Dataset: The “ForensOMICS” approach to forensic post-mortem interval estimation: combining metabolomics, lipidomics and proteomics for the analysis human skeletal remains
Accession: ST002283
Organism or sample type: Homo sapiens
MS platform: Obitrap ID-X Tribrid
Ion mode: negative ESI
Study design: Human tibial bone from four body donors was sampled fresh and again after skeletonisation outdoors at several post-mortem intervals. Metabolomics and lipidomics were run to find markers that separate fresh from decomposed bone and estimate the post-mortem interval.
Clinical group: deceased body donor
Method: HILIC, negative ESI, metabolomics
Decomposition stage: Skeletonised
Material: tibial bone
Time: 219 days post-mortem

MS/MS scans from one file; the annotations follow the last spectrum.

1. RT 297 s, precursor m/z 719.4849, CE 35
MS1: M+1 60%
- ABUNDANT (above 50% of base peak): 719.489 [C38H72O10P- precursor]
- LESS ABUNDANT (10-50%): 253.218 [C16H29O2-], 255.234 [C16H31O2-], 227.202 [C14H27O2-], 241.217 [C15H29O2-], 446.422, 281.248 [C18H33O2-], 606.219
- LOW ABUNDANCE (below 10%): 592.259, 546.267, 468.392, 181.807, 609.287, 526.458
2. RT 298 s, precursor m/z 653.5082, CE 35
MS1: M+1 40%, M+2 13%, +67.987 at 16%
- ABUNDANT (above 50% of base peak): 653.508 [C37H69N2O7- precursor]
- LESS ABUNDANT (10-50%): 381.274 [C21H37N2O4-], 411.284 [C22H39N2O5-], 241.216 [C15H29O2-], 349.284 [C21H37N2O2-]
- LOW ABUNDANCE (below 10%): 306.243 [C19H32NO2-], 131.045 [C4H7N2O3-], 324.253 [C19H34NO3-], 337.284 [C20H37N2O2-], 99.056 [C4H7N2O-], 113.035 [C4H5N2O2-], 623.497 [C36H67N2O6- (loss of CH2O)], 87.056 [C3H7N2O-], 606.337
3. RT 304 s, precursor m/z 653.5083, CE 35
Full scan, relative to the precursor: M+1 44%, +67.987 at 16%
- ABUNDANT (above 50% of base peak): 653.509 [C37H69N2O7- precursor]
- LESS ABUNDANT (10-50%): 381.274 [C21H37N2O4-], 241.216 [C15H29O2-], 411.285 [C22H39N2O5-], 349.284 [C21H37N2O2-]
- LOW ABUNDANCE (below 10%): 306.242 [C19H32NO2-], 99.056 [C4H7N2O-], 324.255 [C19H34NO3-], 87.056 [C3H7N2O-], 121.139, 352.347, 565.889, 300.742, 112.985

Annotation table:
1 (719.4849): Ion C38H72O10P-, likely [M-H]- of C38H73O10P; structure open. Class: Glycerophospholipids.
2 (653.5082): Ion C37H69N2O7-, likely [M-H]- of C37H70N2O7; structure open. Class: Carboxylic acids and derivatives.
Possible structures for C37H70N2O7 [M-H]- (probability): CC(C)CCCCCCCCCCCC(=O)OC(CCCCCCCCCCCC(C)C)CC(=O)NCC(=O)NC(CO)C(=O)O 48% | CCCC(C)CCCCCCCCCC(CC(=O)NCC(=O)NC(CO)C(=O)O)OC(=O)CCCCCCCCCCCC(C)C 9% | NAGlySer 15:0/17:0, CCCCCCCCCCCCCCC(=O)OC(CCCCCCCC)CCCCCCCC(=O)NCC(=O)NC(CO)C(=O)O 8% | none of these 35%
3 (653.5083): Composition C37H69N2O7-; not identified further. Class: Carboxylic acids and derivatives.
